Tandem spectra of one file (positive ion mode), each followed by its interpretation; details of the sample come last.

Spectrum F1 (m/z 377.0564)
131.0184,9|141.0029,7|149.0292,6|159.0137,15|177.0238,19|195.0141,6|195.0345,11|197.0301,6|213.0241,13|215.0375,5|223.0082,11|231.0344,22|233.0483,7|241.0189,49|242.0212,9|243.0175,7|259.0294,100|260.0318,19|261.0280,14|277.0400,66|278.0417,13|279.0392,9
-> Ion C18H12F3N2O2S+; neutral C18H11F3N2O2S, RDBE 13; structure open. Retention time: 1.0 min.
Peaks: 159.0137 = C9H5NS+•; 177.0238 = C9H7NOS+•; 213.0241 = C12H7NOS+•; 261.0280 = C13H7F2N2S+

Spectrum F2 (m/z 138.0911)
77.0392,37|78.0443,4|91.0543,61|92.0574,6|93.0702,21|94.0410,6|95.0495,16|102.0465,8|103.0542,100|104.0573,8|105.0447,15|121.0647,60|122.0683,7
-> C8H11NO, seen as [M+H]+. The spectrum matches Tyramine, C(N)Cc1ccc(O)cc1 (MSI level 2). Stereochemistry is not determined. Belongs to Benzenoids / Benzene and substituted derivatives. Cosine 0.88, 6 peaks. Retention time: 1.0 min.
Peaks: 77.0392 = C6H5+ phenyl; 91.0543 = C7H7+ benzyl/tropylium; 93.0702 = C7H9+ (CH3NO lost); 95.0495 = C6H7O+ (C2H5N lost); 103.0542 = C8H7+ (H2O + NH3 lost); 121.0647 = C8H9O+ (NH3 lost)

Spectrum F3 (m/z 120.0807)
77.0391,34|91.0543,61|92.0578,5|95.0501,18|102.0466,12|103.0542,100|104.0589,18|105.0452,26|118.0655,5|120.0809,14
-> Composition C8H10N+; not identified further. Retention time: 1.8 min.
Peaks: 77.0391 = C6H5+ (C2H5N lost); 91.0543 = C7H7+ (CH3N lost); 102.0466 = C8H6+•; 103.0542 = C8H7+ (NH3 lost); 120.0809 = C8H10N+ (precursor)

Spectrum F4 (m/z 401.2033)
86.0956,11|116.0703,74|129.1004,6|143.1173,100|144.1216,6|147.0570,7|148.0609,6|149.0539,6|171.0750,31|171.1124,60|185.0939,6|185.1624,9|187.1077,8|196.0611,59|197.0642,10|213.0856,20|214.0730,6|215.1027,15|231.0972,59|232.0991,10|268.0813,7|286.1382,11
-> Likely formula C17H28N4O7 ([M+H]+, ion C17H29N4O7+). Retention time: 3.1 min.
Candidates for C17H28N4O7 [M+H]+, with the chance of each: Ala-Val-Asp-Pro, CC(N)C(=O)NC(C(=O)NC(CC(=O)O)C(=O)N1CCCC1C(=O)O)C(C)C, p=15%; CC(C)CC(NC(=O)CN)C(=O)NC(CC(=O)O)C(=O)N1CCCC1C(=O)O (in silico), p=3%; none of these, p=82%
Peaks: 86.0956 = C5H12N+; 116.0703 = C5H10NO2+; 143.1173 = C7H15N2O+; 148.0609 = C5H10NO4+; 171.1124 = C8H15N2O2+; 187.1077 = C8H15N2O3+; 196.0611 = C9H10NO4+; 215.1027 = C9H15N2O4+; 231.0972 = C9H15N2O5+; 268.0813 = C12H14NO6+

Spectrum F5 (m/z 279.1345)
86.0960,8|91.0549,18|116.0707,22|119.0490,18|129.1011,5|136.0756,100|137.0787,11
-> [M+H]+ of C14H18N2O4. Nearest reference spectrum tyrosyl-proline, NC(Cc1ccc(O)cc1)C(=O)N1CCCC1C(=O)O; the fit is partial, so an isomer is as likely. Belongs to Carboxylic acids and derivatives. Retention time: 3.2 min.
Peaks: 86.0960 = C5H12N+; 91.0549 = C7H7+; 116.0707 = C5H10NO2+; 119.0490 = C8H7O+; 136.0756 = C8H10NO+

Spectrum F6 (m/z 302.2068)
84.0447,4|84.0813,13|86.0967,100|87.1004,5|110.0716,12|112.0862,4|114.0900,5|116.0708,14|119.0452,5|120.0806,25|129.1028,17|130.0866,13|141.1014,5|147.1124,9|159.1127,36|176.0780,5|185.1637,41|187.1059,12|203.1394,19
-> Likely formula C14H27N3O4 ([M+H]+, ion C14H28N3O4+). Retention time: 3.3 min.
Candidates for C14H27N3O4 [M+H]+, with the chance of each: Ile-Val-Ala, CCC(C)C(N)C(=O)NC(C(=O)NC(C)C(=O)O)C(C)C, p=6%; Leu-Val-Ala, CC(C)CC(N)C(=O)NC(C(=O)NC(C)C(=O)O)C(C)C, p=4%; none of these, p=90%
Peaks: 84.0447 = C4H6NO+; 84.0813 = C5H10N+; 86.0967 = C5H12N+; 110.0716 = C5H8N3+; 112.0862 = C5H10N3+; 116.0708 = C5H10NO2+; 119.0452 = C3H7N2O3+; 120.0806 = C8H10N+; 129.1028 = C6H13N2O+; 130.0866 = C6H12NO2+; 141.1014 = C7H13N2O+; 147.1124 = C6H15N2O2+; 159.1127 = C7H15N2O2+; 203.1394 = C9H19N2O3+ (C5H9NO lost)

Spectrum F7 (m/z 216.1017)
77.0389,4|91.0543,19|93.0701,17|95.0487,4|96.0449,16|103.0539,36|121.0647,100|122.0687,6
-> Likely formula C13H13NO2 ([M+H]+, ion C13H14NO2+). Retention time: 3.3 min.
Candidates for C13H14NO2 [M]+, with the chance of each: Oc1ccc(CC[n+]2cccc(O)c2)cc1 (in silico), p=19%; none of these, p=81%
Peaks: 77.0389 = C6H5+; 91.0543 = C7H7+; 93.0701 = C7H9+; 95.0487 = C6H7O+; 96.0449 = C5H6NO+; 103.0539 = C8H7+; 121.0647 = C8H9O+ (C5H5NO lost)

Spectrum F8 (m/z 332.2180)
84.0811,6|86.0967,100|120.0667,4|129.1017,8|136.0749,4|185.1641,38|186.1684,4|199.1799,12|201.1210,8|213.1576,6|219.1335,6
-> Likely formula C15H29N3O5 ([M+H]+, ion C15H30N3O5+). Likely class: Polypeptides. Retention time: 3.3 min.
Candidates for C15H29N3O5 [M+H]+, with the chance of each: Ile-Val-Thr, CCC(C)C(N)C(=O)NC(C(=O)NC(C(=O)O)C(C)O)C(C)C, p=26%; Leu-Val-Thr, CC(C)CC(N)C(=O)NC(C(=O)NC(C(=O)O)C(C)O)C(C)C, p=21%; none of these, p=53%
Peaks: 84.0811 = C5H10N+; 86.0967 = C5H12N+; 129.1017 = C6H13N2O+; 136.0749 = C8H10NO+; 185.1641 = C10H21N2O+; 199.1799 = C11H23N2O+; 219.1335 = C9H19N2O4+

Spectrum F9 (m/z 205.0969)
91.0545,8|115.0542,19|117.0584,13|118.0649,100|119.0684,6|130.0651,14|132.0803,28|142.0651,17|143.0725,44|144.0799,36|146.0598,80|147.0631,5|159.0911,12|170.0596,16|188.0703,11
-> [M+H]+ of Tryptophan (C11H12N2O2); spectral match. NC(Cc1c[nH]c2ccccc12)C(=O)O. Class: Indoles and derivatives. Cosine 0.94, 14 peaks. Retention time: 3.3 min.
Peaks: 91.0545 = C7H7+; 115.0542 = C9H7+ (C2H6N2O2 lost); 118.0649 = C8H8N+ from *c1c[nH]c2ccccc12; 130.0651 = C9H8N+ indolylmethyl (quinolinium); 132.0803 = C9H10N+ from *Cc1c[nH]c2ccccc12; 142.0651 = C10H8N+ (CH5NO2 lost); 143.0725 = C10H9N+•; 144.0799 = C10H10N+ (CH3NO2 lost); 146.0598 = C9H8NO+ (C2H5NO lost); 159.0911 = C10H11N2+ tryptophan immonium; 170.0596 = C11H8NO+ (H2O + NH3 lost); 188.0703 = C11H10NO2+ (NH3 lost)

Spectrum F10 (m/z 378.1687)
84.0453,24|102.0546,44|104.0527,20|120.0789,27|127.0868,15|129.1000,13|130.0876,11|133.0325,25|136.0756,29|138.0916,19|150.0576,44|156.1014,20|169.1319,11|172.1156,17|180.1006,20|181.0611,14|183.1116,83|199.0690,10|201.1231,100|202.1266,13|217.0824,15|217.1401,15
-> Likely formula C15H27N3O6S ([M+H]+, ion C15H28N3O6S+). Retention time: 3.4 min.
Candidates for C15H27N3O6S [M+H]+, with the chance of each: Glu-Val-Met, CSCCC(NC(=O)C(NC(=O)C(N)CCC(=O)O)C(C)C)C(=O)O, p=53%; none of these, p=47%
Peaks: 84.0453 = C4H6NO+; 102.0546 = C4H8NO2+; 104.0527 = C4H10NS+; 127.0868 = C6H11N2O+; 133.0325 = C5H9O2S+; 136.0756 = C8H10NO+; 138.0916 = C8H12NO+; 150.0576 = C5H12NO2S+; 156.1014 = C8H14NO2+; 172.1156 = C9H18NS+; 181.0611 = C8H9N2O3+; 201.1231 = C9H17N2O3+; 217.0824 = C8H13N2O5+

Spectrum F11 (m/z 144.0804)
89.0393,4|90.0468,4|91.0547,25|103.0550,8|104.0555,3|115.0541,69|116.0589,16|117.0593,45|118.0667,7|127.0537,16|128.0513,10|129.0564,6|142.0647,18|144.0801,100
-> Composition C10H10N+; not identified further. Likely class: Indoles and derivatives. Retention time: 3.5 min.
Peaks: 89.0393 = C7H5+ (C3H5N lost); 91.0547 = C7H7+ (C3H3N lost); 103.0550 = C8H7+ (C2H3N lost); 115.0541 = C9H7+ (CH3N lost); 127.0537 = C10H7+ (NH3 lost); 144.0801 = C10H10N+ (precursor)

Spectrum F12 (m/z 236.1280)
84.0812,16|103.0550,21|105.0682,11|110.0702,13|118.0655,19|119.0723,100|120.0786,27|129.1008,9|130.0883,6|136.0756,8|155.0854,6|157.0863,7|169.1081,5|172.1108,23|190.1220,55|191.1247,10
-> Likely formula C13H17NO3 ([M+H]+, ion C13H18NO3+). Likely class: Carboxylic acids and derivatives. Retention time: 3.5 min.
Candidates for C13H17NO3 [M+H]+, with the chance of each: CC(=O)C(C)NC(Cc1ccccc1)C(=O)O (in silico), p=17%; none of these, p=83%
Peaks: 84.0812 = C5H10N+; 103.0550 = C8H7+; 118.0655 = C8H8N+; 119.0723 = C8H9N+•; 136.0756 = C8H10NO+; 155.0854 = C12H11+ (CH7NO3 lost); 157.0863 = C8H13O3+ (C5H5N lost); 190.1220 = C12H16NO+ (CH2O2 lost)

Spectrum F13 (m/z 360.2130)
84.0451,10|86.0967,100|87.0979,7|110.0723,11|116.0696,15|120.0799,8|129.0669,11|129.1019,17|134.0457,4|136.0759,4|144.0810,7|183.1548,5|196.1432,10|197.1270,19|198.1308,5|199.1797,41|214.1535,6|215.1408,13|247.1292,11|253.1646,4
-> Likely formula C16H29N3O6 ([M+H]+, ion C16H30N3O6+). Retention time: 3.6 min.
Peaks: 84.0451 = C4H6NO+; 86.0967 = C5H12N+; 116.0696 = C5H10NO2+; 120.0799 = C8H10N+; 129.1019 = C6H13N2O+; 136.0759 = C8H10NO+; 144.0810 = C10H10N+; 199.1797 = C11H23N2O+; 215.1408 = C13H17N3+•; 247.1292 = C10H19N2O5+; 253.1646 = C11H25O6+

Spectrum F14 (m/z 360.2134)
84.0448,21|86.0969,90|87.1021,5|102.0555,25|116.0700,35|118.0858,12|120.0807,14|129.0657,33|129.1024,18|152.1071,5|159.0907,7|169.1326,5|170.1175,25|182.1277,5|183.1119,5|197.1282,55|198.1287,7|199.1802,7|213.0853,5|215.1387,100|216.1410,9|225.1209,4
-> Likely formula C16H29N3O6 ([M+H]+, ion C16H30N3O6+). Retention time: 3.6 min.
Candidates for C16H29N3O6 [M+H]+, with the chance of each: Glu-Ile-Val, CCC(C)C(NC(=O)C(N)CCC(=O)O)C(=O)NC(C(=O)O)C(C)C, p=12%; Glu-Leu-Val, CC(C)CC(NC(=O)C(N)CCC(=O)O)C(=O)NC(C(=O)O)C(C)C, p=8%; none of these, p=80%
Peaks: 84.0448 = C4H6NO+; 86.0969 = C5H12N+; 102.0555 = C4H8NO2+; 116.0700 = C5H10NO2+; 118.0858 = C5H12NO2+; 120.0807 = C8H10N+; 129.0657 = C5H9N2O2+; 129.1024 = C6H13N2O+; 152.1071 = C9H14NO+; 159.0907 = C10H11N2+; 169.1326 = C9H17N2O+; 170.1175 = C9H16NO2+; 182.1277 = C9H16N3O+; 183.1119 = C9H15N2O2+; 197.1282 = C10H17N2O2+; 199.1802 = C11H23N2O+; 215.1387 = C10H19N2O3+

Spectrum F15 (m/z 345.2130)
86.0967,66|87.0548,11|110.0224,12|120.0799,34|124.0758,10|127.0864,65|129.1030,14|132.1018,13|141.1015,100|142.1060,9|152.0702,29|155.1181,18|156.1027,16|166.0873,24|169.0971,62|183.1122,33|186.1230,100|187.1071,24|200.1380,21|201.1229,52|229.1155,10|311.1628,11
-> Likely formula C15H28N4O5 ([M+H]+, ion C15H29N4O5+). Retention time: 3.7 min.
Candidates for C15H28N4O5 [M+H]+, with the chance of each: Asn-Val-Leu, CC(C)CC(NC(=O)C(NC(=O)C(N)CC(N)=O)C(C)C)C(=O)O, p=19%; Asn-Val-Ile, CCC(C)C(NC(=O)C(NC(=O)C(N)CC(N)=O)C(C)C)C(=O)O, p=5%; none of these, p=76%
Peaks: 86.0967 = C5H12N+; 87.0548 = C3H7N2O+; 120.0799 = C8H10N+; 124.0758 = C7H10NO+; 127.0864 = C6H11N2O+; 129.1030 = C6H13N2O+; 132.1018 = C6H14NO2+; 141.1015 = C7H13N2O+; 152.0702 = C8H10NO2+; 155.1181 = C8H15N2O+; 156.1027 = C8H14NO2+; 169.0971 = C8H13N2O2+; 183.1122 = C9H15N2O2+; 186.1230 = C8H16N3O2+; 187.1071 = C8H15N2O3+; 201.1229 = C9H17N2O3+

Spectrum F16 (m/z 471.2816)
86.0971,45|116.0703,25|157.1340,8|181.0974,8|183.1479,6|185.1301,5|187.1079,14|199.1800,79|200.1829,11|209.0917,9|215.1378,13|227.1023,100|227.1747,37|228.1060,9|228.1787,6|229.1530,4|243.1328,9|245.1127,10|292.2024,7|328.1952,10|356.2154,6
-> Likely formula C22H38N4O7 ([M+H]+, ion C22H39N4O7+). Retention time: 3.8 min.
Peaks: 86.0971 = C5H12N+; 116.0703 = C5H10NO2+; 157.1340 = C8H17N2O+; 181.0974 = C9H13N2O2+; 187.1079 = C8H15N2O3+; 199.1800 = C11H23N2O+; 209.0917 = C10H13N2O3+; 227.1023 = C10H15N2O4+; 227.1747 = C12H23N2O2+; 245.1127 = C10H17N2O5+; 292.2024 = C16H26N3O2+

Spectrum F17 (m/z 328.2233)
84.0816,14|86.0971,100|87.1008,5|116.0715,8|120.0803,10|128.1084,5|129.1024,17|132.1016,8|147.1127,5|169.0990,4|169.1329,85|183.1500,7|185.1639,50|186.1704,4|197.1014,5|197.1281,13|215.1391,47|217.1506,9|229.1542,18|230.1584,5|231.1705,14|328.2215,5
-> Likely formula C16H29N3O4 ([M+H]+, ion C16H30N3O4+). Retention time: 3.9 min.
Peaks: 84.0816 = C5H10N+; 86.0971 = C5H12N+; 116.0715 = C5H10NO2+; 120.0803 = C8H10N+; 129.1024 = C6H13N2O+; 132.1016 = C6H14NO2+; 147.1127 = C6H15N2O2+; 169.1329 = C9H17N2O+; 183.1500 = C10H19N2O+; 185.1639 = C10H21N2O+; 197.1281 = C10H17N2O2+; 215.1391 = C10H19N2O3+; 229.1542 = C11H21N2O3+ (C5H9NO lost); 231.1705 = C11H23N2O3+ (C5H7NO lost); 328.2215 = C16H30N3O4+ (precursor)

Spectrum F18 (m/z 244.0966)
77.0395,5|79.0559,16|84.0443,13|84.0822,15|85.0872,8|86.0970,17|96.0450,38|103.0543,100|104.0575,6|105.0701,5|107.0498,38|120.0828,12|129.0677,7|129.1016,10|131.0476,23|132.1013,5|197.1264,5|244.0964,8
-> Composition C14H14NO3+; not identified further. Retention time: 3.9 min.
Candidates for C14H14NO3 [M]+, with the chance of each: 2-(3-hydroxypyridin-1-ium-1-yl)-3-phenylpropanoate, O=C(O)C(Cc1ccccc1)[n+]1cccc(O)c1, p=30%; none of these, p=70%
Peaks: 77.0395 = C6H5+; 84.0443 = C4H6NO+; 96.0450 = C5H6NO+; 103.0543 = C8H7+; 105.0701 = C8H9+; 107.0498 = C7H7O+; 244.0964 = C14H14NO3+ (precursor)

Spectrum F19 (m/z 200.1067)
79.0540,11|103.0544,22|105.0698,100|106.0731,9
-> Composition C13H14NO+; not identified further. Retention time: 3.9 min.
Peaks: 79.0540 = C6H7+; 103.0544 = C8H7+ (C5H7NO lost); 105.0698 = C8H9+ (C5H5NO lost)

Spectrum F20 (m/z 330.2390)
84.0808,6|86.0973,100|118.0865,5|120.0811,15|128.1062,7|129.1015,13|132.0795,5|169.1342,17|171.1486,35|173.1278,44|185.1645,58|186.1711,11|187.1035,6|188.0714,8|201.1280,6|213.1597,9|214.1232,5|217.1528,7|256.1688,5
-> Likely formula C16H31N3O4 ([M+H]+, ion C16H32N3O4+). Retention time: 3.9 min.
Peaks: 84.0808 = C5H10N+; 86.0973 = C5H12N+; 118.0865 = C5H12NO2+; 120.0811 = C8H10N+; 128.1062 = C7H14NO+; 129.1015 = C6H13N2O+; 169.1342 = C9H17N2O+; 171.1486 = C9H19N2O+; 173.1278 = C8H17N2O2+; 185.1645 = C10H21N2O+; 201.1280 = C14H17O+; 213.1597 = C11H21N2O2+

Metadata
Listed for the study as a whole: Ulva, Gracilaria, Asparagopsis, Halymenia
MS platform: maXis
Preparation in this study: 50% methanol/water extracts of dried seaweed; LC-MS/MS on a Bruker maXis qTOF.
Study design: Untargeted LC-MS/MS profiling of extracts from different seaweed species collected in Hawaii. The design compares species; there are no interventions.
Sample: extract: 50% methanol/water; material: seaweed thallus
Study: Macroalgae samples from Kona, HI
Keywords: seaweed, macroalgae
Repository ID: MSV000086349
